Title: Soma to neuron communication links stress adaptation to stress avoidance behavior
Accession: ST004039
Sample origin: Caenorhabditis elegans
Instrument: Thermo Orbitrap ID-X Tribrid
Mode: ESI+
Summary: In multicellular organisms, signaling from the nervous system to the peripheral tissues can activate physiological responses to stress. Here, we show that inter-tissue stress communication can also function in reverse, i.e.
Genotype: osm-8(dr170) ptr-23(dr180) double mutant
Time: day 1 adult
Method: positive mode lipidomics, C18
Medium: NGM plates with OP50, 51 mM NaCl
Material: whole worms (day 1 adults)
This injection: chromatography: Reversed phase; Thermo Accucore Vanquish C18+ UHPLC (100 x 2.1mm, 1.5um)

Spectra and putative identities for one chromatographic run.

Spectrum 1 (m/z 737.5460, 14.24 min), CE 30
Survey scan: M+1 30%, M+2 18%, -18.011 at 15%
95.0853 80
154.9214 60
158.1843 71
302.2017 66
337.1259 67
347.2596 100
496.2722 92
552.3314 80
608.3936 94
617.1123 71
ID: No confident match or formula.

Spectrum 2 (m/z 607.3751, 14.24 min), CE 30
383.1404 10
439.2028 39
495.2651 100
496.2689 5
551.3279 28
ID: Not annotated.

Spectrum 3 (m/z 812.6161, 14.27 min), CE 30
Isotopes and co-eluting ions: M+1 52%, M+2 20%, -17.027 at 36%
184.0732 100 C5H15NO4P+
ID: [M+H]+ of PC 38:3, C46H86NO8P. Estimated probability 0.96.

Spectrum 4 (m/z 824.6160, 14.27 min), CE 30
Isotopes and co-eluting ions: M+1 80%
184.0732 100 C5H15NO4P+
ID: Ion C47H87NO8P+, likely [M+H]+ of C47H86NO8P; structure open. Likely class: Glycerophospholipids. Estimated probability 1.00.

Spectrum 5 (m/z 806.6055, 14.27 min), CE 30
184.0730 100 C5H15NO4P+
381.3372 8
665.5590 12
ID: Ion formula C47H85NO7P+; adduct and structure open. Likely class: Glycerophospholipids. Estimated probability 0.97.

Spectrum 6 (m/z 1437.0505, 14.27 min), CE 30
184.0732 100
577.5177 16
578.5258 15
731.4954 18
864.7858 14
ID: Unknown.

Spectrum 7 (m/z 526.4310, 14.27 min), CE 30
89.0595 65
133.0856 100
177.1128 29
327.2017 39 C14H31O8+ (loss of C13H29N)
ID: Ion C27H60NO8+, likely [M+NH4]+ of C27H56O8; structure open. Likely class: Organooxygen compounds. Estimated probability 0.99.
Chance of each structure for C27H56O8 [M+NH4]+: CCCCCCCCCCCCCOCCOCCOCCOCCOCCOCCOCCO 19%; CCCCCCCCCCCC(C)OCCOCCOCCOCCOCCOCCOCCO (in silico) 10%; not listed 71%

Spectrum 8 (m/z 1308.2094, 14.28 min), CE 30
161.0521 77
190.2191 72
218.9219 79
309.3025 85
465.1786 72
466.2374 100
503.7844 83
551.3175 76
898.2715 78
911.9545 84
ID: Unassigned.

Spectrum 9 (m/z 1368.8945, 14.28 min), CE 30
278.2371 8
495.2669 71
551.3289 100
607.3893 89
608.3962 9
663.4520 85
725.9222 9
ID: No annotation.

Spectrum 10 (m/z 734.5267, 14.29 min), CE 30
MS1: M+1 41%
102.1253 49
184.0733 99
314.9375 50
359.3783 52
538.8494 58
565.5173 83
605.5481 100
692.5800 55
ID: Unknown.

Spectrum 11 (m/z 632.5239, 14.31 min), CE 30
119.0854 30 C9H11+
201.1635 51 C15H21+
215.8452 29
313.2750 100 C22H35N+•
ID: Ion formula C39H70NO5+; adduct and structure open. Likely class: Glycerolipids. Estimated probability 0.95.

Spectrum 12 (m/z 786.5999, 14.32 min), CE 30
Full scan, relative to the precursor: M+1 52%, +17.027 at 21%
184.0732 100 C5H15NO4P+
ID: Ion formula C44H85NO8P+; adduct and structure open. Likely class: Glycerophospholipids. Estimated probability 1.00.

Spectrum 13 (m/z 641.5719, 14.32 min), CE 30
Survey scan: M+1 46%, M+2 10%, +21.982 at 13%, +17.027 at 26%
83.0489 21 C5H7O+
85.0647 14 C5H9O+
95.0489 12 C6H7O+
97.1008 4 C7H13+
113.0595 100 C6H9O2+
173.0807 41 C8H13O4+
ID: Best ion formula, uncertain: C39H77O6+. Estimated probability 0.61.

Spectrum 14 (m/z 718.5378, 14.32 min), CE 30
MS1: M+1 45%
81.0701 6 C6H9+
83.0857 4 C6H11+
95.0854 7 C7H11+
109.1014 7 C8H13+
123.1167 4 C9H15+
184.0733 5 C5H15NO4P+
551.3250 4
577.5192 7 C37H69O4+ (loss of C2H8NO4P)
578.5185 27
579.5260 100
ID: Ion formula C39H77NO8P+; adduct and structure open. Likely class: Glycerophospholipids. Estimated probability 0.98.

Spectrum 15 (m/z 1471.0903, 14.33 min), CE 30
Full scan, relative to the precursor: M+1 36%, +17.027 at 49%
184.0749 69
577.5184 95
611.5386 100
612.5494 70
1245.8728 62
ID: No annotation.

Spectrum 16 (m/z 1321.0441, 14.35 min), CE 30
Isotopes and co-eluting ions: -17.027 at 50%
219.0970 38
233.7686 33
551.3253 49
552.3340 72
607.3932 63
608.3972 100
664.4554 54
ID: Unknown.

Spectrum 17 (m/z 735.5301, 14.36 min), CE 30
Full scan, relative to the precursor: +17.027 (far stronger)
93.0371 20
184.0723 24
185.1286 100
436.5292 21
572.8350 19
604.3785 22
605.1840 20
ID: No confident match or formula.

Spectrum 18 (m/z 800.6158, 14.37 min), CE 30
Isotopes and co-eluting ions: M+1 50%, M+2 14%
184.0734 100 C5H15NO4P+
ID: Ion C45H87NO8P+, likely [M+H]+ of C45H86NO8P; structure open. Likely class: Glycerophospholipids. Estimated probability 0.98.

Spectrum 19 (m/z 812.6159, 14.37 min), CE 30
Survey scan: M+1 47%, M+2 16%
184.0732 100 C5H15NO4P+
ID: [M+H]+ of PC 38:3, C46H86NO8P. Estimated probability 0.96.

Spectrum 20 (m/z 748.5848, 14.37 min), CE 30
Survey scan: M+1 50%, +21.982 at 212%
184.0732 100 C5H15NO4P+
ID: Ion C41H83NO8P+, likely [M+H]+ of C41H82NO8P; structure open. Likely class: Glycerophospholipids. Estimated probability 0.99.

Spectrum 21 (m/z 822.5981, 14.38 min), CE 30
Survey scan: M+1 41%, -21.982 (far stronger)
86.0963 24 C5H12N+
95.0852 4 C7H11+
146.9816 100 C2H5NaO4P+
184.0725 28
232.0733 5
617.5505 26 C40H73O4+
639.5316 75
640.5458 6
763.5233 34 C42H77NaO8P+ (loss of C3H9N)
822.5969 31 C45H86NNaO8P+ (precursor)
ID: Best ion formula, uncertain: C45H86NNaO8P+.

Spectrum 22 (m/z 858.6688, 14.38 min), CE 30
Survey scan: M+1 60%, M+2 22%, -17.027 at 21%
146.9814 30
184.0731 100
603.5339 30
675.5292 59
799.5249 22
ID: Unassigned.

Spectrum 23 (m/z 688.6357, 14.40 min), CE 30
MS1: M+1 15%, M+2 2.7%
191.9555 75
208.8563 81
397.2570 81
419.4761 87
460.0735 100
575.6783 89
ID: Not annotated.

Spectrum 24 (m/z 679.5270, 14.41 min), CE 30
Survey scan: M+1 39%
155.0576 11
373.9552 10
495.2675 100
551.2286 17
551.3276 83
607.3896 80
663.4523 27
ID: Unknown.

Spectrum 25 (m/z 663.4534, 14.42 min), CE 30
383.1411 4
439.2032 27 C26H32O4P+
495.2656 100 C30H40O4P+ (loss of C12H24)
496.2690 6
551.3284 61 C34H48O4P+ (loss of C8H16)
607.3911 24 C38H56O4P+ (loss of C4H8)
ID: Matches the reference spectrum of Tris(2,4-di-tert-butylphenyl)phosphate. Formula C42H63O4P, ion [M+H]+, structure CC(C)(C)c1ccc(OP(=O)(Oc2ccc(C(C)(C)C)cc2C(C)(C)C)Oc2ccc(C(C)(C)C)cc2C(C)(C)C)c(C(C)(C)C)c1. Belongs to Organic acids and derivatives > Organic phosphoric acids and derivatives. Possibly an in-source product of 24.

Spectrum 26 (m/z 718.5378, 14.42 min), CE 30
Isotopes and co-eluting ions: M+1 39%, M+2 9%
81.0699 5 C6H9+
83.0856 5 C6H11+
95.0852 9 C7H11+
109.1009 7 C8H13+
253.2527 4 C17H33O+
577.5187 100 C37H69O4+ (loss of C2H8NO4P)
578.5220 8
ID: Lipid: PE 34:1 (C39H76NO8P, [M+H]+).

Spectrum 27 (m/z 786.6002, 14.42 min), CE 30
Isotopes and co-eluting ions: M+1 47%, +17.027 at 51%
184.0732 100 C5H15NO4P+
ID: Ion formula C44H85NO8P+; adduct and structure open. Likely class: Glycerophospholipids. Estimated probability 1.00.

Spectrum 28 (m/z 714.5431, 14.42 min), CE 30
81.0697 8 C6H9+
95.0850 9 C7H11+
100.9444 6
109.1016 6 C8H13+
292.3000 8 C20H38N+
325.2734 100 C20H37O3+
337.2732 22 C21H37O3+
390.2773 17 C27H36NO+
556.5687 7
ID: Ion formula C40H77NO7P+; adduct and structure open. Likely class: Glycerophospholipids. Estimated probability 0.99.

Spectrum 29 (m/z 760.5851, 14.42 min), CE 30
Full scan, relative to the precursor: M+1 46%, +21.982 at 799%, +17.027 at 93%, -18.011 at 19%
97.1007 8 C7H13+
123.8442 6
170.0577 27 C4H13NO4P+
184.0731 69 C5H15NO4P+
302.8131 8
591.5347 100 C38H71O4+ (loss of C4H12NO4P)
592.5374 9
ID: PC 34:1, C42H82NO8P, [M+H]+; phosphatidylcholine by its class-specific fragments.

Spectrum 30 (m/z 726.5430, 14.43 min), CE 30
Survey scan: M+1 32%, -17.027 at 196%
81.0697 13 C6H9+
93.0700 15 C7H9+
95.0852 18 C7H11+
107.0851 12 C8H11+
121.1010 13 C9H13+
163.1476 13 C12H19+
243.2116 11
294.3151 14 C20H40N+
335.2580 100 C21H35O3+
392.2930 34 C27H38NO+
ID: Ion formula C41H77NO7P+; adduct and structure open. Estimated probability 0.98.

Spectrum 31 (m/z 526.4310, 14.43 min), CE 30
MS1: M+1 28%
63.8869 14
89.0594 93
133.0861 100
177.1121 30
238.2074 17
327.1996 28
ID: Ion C27H60NO8+, likely [M+NH4]+ of C27H56O8; structure open. Likely class: Organooxygen compounds. Estimated probability 0.97.
Chance of each structure for C27H56O8 [M+NH4]+: CCCCCCCCCCCCCOCCOCCOCCOCCOCCOCCOCCO 19%; CCCCCCCCCCCC(C)OCCOCCOCCOCCOCCOCCOCCO (in silico) 10%; not listed 71%

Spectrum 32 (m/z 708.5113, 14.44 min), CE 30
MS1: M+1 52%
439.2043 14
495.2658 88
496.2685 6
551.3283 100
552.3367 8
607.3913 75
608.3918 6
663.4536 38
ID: Unassigned.

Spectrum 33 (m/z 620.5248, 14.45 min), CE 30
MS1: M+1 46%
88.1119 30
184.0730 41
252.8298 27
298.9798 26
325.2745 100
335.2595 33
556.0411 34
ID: Not annotated.

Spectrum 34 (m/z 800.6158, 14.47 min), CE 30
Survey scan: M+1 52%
184.0733 100 C5H15NO4P+
ID: Ion C45H87NO8P+, likely [M+H]+ of C45H86NO8P; structure open. Likely class: Glycerophospholipids. Estimated probability 0.98.

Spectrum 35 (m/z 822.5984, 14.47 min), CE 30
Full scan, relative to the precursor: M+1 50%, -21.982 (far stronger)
86.0962 24 C5H12N+
146.9816 100 C2H5NaO4P+
184.0733 23
617.5515 32 C43H71NO+•
639.5327 72
640.5364 7
763.5266 36
822.6031 30 C45H86NNaO8P+ (precursor)
ID: Best ion formula, uncertain: C45H86NNaO8P+.

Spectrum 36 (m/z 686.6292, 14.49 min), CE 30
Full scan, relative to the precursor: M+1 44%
83.0491 15 C5H7O+
85.0646 15 C5H9O+
88.1121 19
95.0491 16 C6H7O+
95.0849 12 C7H11+
111.1170 10 C8H15+
113.0594 100 C6H9O2+
123.1156 10 C9H15+
173.0806 52 C8H13O4+
184.0725 18 C9H12O4+•
ID: The ion is best explained as C41H84NO6+.

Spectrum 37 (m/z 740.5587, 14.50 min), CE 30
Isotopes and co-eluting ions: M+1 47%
81.0697 13 C6H9+
95.0853 17 C7H11+
109.1012 11 C8H13+
237.7966 8
305.7716 8
337.2737 100 C21H37O3+
339.2910 17 C24H37N+•
404.2873 19
671.1251 8
ID: Ion formula C42H79NO7P+; adduct and structure open. Likely class: Glycerophospholipids. Estimated probability 0.99.

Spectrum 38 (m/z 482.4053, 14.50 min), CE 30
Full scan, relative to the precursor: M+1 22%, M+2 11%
77.8703 24
89.0595 92
133.0860 100
177.1125 24
272.0907 26
283.1756 50 C12H27O7+ (loss of C13H29N)
ID: Ion C25H56NO7+, likely [M+NH4]+ of C25H52O7; structure open. Likely class: Organooxygen compounds. Estimated probability 0.92.
Chance of each structure for C25H52O7 [M+NH4]+: CCCCCCCCCCCCCOCCOCCOCCOCCOCCOCCO 28%; CCCCCCCCCCCC(C)OCCOCCOCCOCCOCCOCCO (in silico) 6%; not listed 66%
